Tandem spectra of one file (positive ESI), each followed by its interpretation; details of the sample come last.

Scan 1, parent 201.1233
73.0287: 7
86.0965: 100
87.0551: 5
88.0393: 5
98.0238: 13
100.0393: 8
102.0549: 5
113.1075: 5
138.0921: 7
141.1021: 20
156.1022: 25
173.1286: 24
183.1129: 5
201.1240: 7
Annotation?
Ion formula C9H17N2O3+; adduct and structure open. Confidence 0.98. Observed at 2.8 min.
Peak formulas, by exact mass: m/z 73.0287 C3H5O2+; m/z 86.0965 C5H12N+; m/z 87.0551 C3H7N2O+; m/z 88.0393 C3H6NO2+; m/z 98.0238 C4H4NO2+; m/z 100.0393 C4H6NO2+; m/z 102.0549 C4H8NO2+ (C5H9NO lost); m/z 113.1075 C6H13N2+ (C3H4O3 lost); m/z 138.0921 C8H12NO+ (CH5NO2 lost); m/z 141.1021 C7H13N2O+ (C2H4O2 lost); m/z 156.1022 C8H14NO2+ (CH3NO lost); m/z 173.1286 C8H17N2O2+ (CO lost); m/z 183.1129 C9H15N2O2+ (H2O lost); m/z 201.1240 C9H17N2O3+ (precursor)

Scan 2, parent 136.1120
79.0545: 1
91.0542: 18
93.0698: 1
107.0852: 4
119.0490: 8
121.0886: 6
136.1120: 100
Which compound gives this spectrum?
Ion formula C9H14N+; adduct and structure open. Confidence 1.00. Observed at 2.9 min.
Peak formulas, by exact mass: m/z 79.0545 C6H7+ (C3H7N lost); m/z 91.0542 C7H7+ (C2H7N lost); m/z 93.0698 C7H9+ (C2H5N lost); m/z 107.0852 C8H11+ (CH3N lost); m/z 121.0886 C8H11N+•; m/z 136.1120 C9H14N+ (precursor)

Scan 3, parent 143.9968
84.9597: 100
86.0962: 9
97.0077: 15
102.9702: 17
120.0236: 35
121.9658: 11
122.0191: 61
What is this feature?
Unknown. Observed at 2.9 min.

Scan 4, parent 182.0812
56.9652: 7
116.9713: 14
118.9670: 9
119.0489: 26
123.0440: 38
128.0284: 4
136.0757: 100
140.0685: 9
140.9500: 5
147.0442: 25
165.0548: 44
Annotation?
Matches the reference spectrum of Tyrosine. Formula C9H11NO3, ion [M+H]+, structure NC(Cc1ccc(O)cc1)C(=O)O. Belongs to Organic acids and derivatives / Carboxylic acids and derivatives. Observed at 3.1 min.
Peak formulas, by exact mass: m/z 119.0489 C8H7O+ (CH5NO2 lost); m/z 123.0440 C7H7O2+ (C2H5NO lost); m/z 136.0757 C8H10NO+ (CH2O2 lost); m/z 147.0442 C9H7O2+ (H2O + NH3 lost); m/z 165.0548 C9H9O3+ (NH3 lost)

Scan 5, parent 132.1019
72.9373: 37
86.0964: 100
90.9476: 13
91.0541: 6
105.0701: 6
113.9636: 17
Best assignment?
Ion C6H14NO2+, likely [M+H]+ of C6H13NO2; structure open. Class: Carboxylic acids and derivatives. Confidence 0.96. Observed at 3.1 min.
Peak formulas, by exact mass: m/z 86.0964 C5H12N+ (CH2O2 lost)
Candidates for C6H13NO2 [M+H]+, with the chance of each: Isoleucine, CCC(C)C(N)C(=O)O (0.50); Leucine, CC(C)CC(N)C(=O)O (0.06); none of these (0.44)

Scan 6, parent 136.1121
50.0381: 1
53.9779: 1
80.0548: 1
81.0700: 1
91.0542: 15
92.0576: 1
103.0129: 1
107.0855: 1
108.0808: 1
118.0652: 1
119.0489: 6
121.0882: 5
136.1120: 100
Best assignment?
Ion formula C9H14N+; adduct and structure open. Confidence 1.00. Observed at 3.1 min.
Peak formulas, by exact mass: m/z 81.0700 C6H9+ (C3H5N lost); m/z 91.0542 C7H7+ (C2H7N lost); m/z 107.0855 C8H11+ (CH3N lost); m/z 108.0808 C7H10N+ (C2H4 lost); m/z 121.0882 C8H11N+•; m/z 136.1120 C9H14N+ (precursor)

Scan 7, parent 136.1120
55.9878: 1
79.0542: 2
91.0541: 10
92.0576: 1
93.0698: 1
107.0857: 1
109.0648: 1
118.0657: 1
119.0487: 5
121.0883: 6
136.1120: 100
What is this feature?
Ion formula C9H14N+; adduct and structure open. Confidence 1.00. Observed at 3.3 min.
Peak formulas, by exact mass: m/z 79.0542 C6H7+ (C3H7N lost); m/z 91.0541 C7H7+ (C2H7N lost); m/z 93.0698 C7H9+ (C2H5N lost); m/z 107.0857 C8H11+ (CH3N lost); m/z 121.0883 C8H11N+•; m/z 136.1120 C9H14N+ (precursor)

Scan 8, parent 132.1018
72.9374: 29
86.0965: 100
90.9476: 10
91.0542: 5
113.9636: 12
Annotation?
Ion C6H14NO2+, likely [M+H]+ of C6H13NO2; structure open. Class: Carboxylic acids and derivatives. Confidence 0.96. Observed at 3.4 min.
Peak formulas, by exact mass: m/z 86.0965 C5H12N+ (CH2O2 lost)
Candidates for C6H13NO2 [M+H]+, with the chance of each: Isoleucine, CCC(C)C(N)C(=O)O (0.50); Leucine, CC(C)CC(N)C(=O)O (0.06); none of these (0.44)

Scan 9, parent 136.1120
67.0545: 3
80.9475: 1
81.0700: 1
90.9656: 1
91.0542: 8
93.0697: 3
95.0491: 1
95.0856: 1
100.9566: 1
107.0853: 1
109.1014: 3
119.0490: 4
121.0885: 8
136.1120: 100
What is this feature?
Ion formula C9H14N+; adduct and structure open. Confidence 1.00. Observed at 3.5 min.
Peak formulas, by exact mass: m/z 67.0545 C5H7+ (C4H7N lost); m/z 81.0700 C6H9+ (C3H5N lost); m/z 91.0542 C7H7+ (C2H7N lost); m/z 93.0697 C7H9+ (C2H5N lost); m/z 95.0856 C7H11+ (C2H3N lost); m/z 107.0853 C8H11+ (CH3N lost); m/z 109.1014 C8H13+ (HCN lost); m/z 121.0885 C8H11N+•; m/z 136.1120 C9H14N+ (precursor)

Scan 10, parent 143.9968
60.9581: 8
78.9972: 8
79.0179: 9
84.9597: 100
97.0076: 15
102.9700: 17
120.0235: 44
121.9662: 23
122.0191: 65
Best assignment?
Not annotated. Observed at 3.5 min.

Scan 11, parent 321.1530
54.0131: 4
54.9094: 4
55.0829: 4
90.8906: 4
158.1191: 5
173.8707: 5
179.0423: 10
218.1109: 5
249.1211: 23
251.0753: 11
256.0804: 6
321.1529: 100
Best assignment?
Unknown. Observed at 3.6 min.

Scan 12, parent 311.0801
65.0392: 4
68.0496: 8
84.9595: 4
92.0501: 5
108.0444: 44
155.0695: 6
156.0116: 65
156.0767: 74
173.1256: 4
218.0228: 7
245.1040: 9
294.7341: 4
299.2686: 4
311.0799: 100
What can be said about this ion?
Putatively Sulfadimethoxine (C12H14N4O4S, [M+H]+): COc1cc(NS(=O)(=O)c2ccc(N)cc2)nc(OC)n1 Alternative with the same formula: Sulfadoxine (COc1ncnc(NS(=O)(=O)c2ccc(N)cc2)c1OC). (Benzenoids > Benzene and substituted derivatives). Observed at 3.8 min.
Peak formulas, by exact mass: m/z 65.0392 C5H5+; m/z 92.0501 C6H6N+; m/z 108.0444 C6H6NO+; m/z 155.0695 C8H11O3+; m/z 156.0116 C6H6NO2S+; m/z 156.0767 C6H10N3O2+; m/z 218.0228 C6H8N3O4S+ (C6H7N lost); m/z 245.1040 C12H13N4O2+ (H2O2S lost); m/z 311.0799 C12H15N4O4S+ (precursor)

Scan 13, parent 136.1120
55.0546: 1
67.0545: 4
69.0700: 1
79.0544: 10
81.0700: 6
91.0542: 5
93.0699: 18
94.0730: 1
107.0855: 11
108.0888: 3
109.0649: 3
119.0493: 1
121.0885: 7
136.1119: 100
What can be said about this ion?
Ion formula C9H14N+; adduct and structure open. Confidence 1.00. Observed at 3.9 min.
Peak formulas, by exact mass: m/z 55.0546 C4H7+ (C5H7N lost); m/z 67.0545 C5H7+ (C4H7N lost); m/z 69.0700 C5H9+ (C4H5N lost); m/z 79.0544 C6H7+ (C3H7N lost); m/z 81.0700 C6H9+ (C3H5N lost); m/z 91.0542 C7H7+ (C2H7N lost); m/z 93.0699 C7H9+ (C2H5N lost); m/z 107.0855 C8H11+ (CH3N lost); m/z 121.0885 C8H11N+•; m/z 136.1119 C9H14N+ (precursor)

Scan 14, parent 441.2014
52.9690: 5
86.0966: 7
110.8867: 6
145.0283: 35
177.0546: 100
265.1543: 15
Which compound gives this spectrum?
Diferuloyl putrescine, COc1cc(C=CC(=O)NCCCCNC(=O)C=Cc2ccc(O)c(OC)c2)ccc1O; C24H28N2O6, [M+H]+. No standard was run. Class: Cinnamic acids and derivatives. Confidence 0.94. Observed at 3.9 min.
Peak formulas, by exact mass: m/z 86.0966 C5H12N+; m/z 145.0283 C9H5O2+; m/z 177.0546 C10H9O3+ feruloyl acylium; m/z 265.1543 C14H21N2O3+ (piece *NCCCCNC(=O)C=Cc1ccc(O)c(OC)c1)
Candidates for C24H28N2O6 [M+H]+, with the chance of each: Diferuloyl putrescine, COc1cc(C=CC(=O)NCCCCNC(=O)C=Cc2ccc(O)c(OC)c2)ccc1O (0.94); none of these (0.06)

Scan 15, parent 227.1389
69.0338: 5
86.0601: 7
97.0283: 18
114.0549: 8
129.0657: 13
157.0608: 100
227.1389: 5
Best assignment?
Ion C11H19N2O3+, likely [M+H]+ of C11H18N2O3; structure open. Class: Azolidines. Confidence 0.98. Observed at 3.9 min.
Peak formulas, by exact mass: m/z 69.0338 C4H5O+; m/z 86.0601 C4H8NO+; m/z 97.0283 C5H5O2+; m/z 114.0549 C5H8NO2+; m/z 129.0657 C5H9N2O2+ (C6H10O lost); m/z 157.0608 C6H9N2O3+ (C5H10 lost); m/z 227.1389 C11H19N2O3+ (precursor)
Candidates for C11H18N2O3 [M+H]+, with the chance of each: pentobarbital, CCCC(C)C1(CC)C(=O)NC(=O)NC1=O (0.30); 5-ethyl-5-pentan-3-yl-1,3-diazinane-2,4,6-trione, CCC(CC)C1(CC)C(=O)NC(=O)NC1=O (0.06); Amobarbital, CCC1(CCC(C)C)C(=O)N=C(O)NC1=O (0.06); 5-ethyl-1-pentan-2-yl-1,3-diazinane-2,4,6-trione, CCCC(C)N1C(=O)NC(=O)C(CC)C1=O (0.05); none of these (0.53)

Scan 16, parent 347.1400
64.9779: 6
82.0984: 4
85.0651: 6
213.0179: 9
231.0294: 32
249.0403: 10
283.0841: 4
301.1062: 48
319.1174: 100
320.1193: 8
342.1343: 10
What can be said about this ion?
No confident match or formula. Observed at 4.0 min.

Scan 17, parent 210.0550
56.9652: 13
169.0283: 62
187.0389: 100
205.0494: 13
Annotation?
No confident match or formula. Observed at 4.1 min.

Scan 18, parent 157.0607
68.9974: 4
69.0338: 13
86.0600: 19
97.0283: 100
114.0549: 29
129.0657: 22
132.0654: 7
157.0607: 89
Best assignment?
Ion formula C6H9N2O3+; adduct and structure open. Class: Diazines. Possibly formed in the source. Confidence 1.00. Observed at 4.1 min.
Peak formulas, by exact mass: m/z 68.9974 C3HO2+ (C3H8N2O lost); m/z 69.0338 C4H5O+ (C2H4N2O2 lost); m/z 86.0600 C4H8NO+ (C2HNO2 lost); m/z 97.0283 C5H5O2+ (CH4N2O lost); m/z 114.0549 C5H8NO2+ (HNCO lost); m/z 129.0657 C5H9N2O2+ (CO lost); m/z 157.0607 C6H9N2O3+ (precursor)

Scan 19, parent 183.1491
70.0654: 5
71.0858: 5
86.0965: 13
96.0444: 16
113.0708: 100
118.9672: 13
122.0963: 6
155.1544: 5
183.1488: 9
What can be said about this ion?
Ion formula C10H19N2O+; adduct and structure open. Confidence 1.00. Observed at 4.1 min.
Peak formulas, by exact mass: m/z 70.0654 C4H8N+; m/z 71.0858 C5H11+; m/z 86.0965 C5H12N+ (C5H7NO lost); m/z 96.0444 C5H6NO+ (C5H13N lost); m/z 113.0708 C5H9N2O+ (C5H10 lost); m/z 122.0963 C8H12N+ (C2H7NO lost); m/z 155.1544 C9H19N2+ (CO lost); m/z 183.1488 C10H19N2O+ (precursor)

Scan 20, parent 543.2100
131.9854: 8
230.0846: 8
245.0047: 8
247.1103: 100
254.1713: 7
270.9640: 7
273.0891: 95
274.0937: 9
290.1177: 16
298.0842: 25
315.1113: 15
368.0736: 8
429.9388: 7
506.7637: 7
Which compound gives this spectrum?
No annotation. Observed at 4.2 min.

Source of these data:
Source: Rattus
Mass spectrometer: Q Exactive
Study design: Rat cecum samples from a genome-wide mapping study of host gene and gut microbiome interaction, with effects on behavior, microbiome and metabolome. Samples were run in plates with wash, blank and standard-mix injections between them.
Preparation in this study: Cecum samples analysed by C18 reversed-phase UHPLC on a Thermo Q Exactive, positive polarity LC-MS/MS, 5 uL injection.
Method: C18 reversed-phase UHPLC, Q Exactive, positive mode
Material: cecum
Title: SEED - Rat Cecum
MassIVE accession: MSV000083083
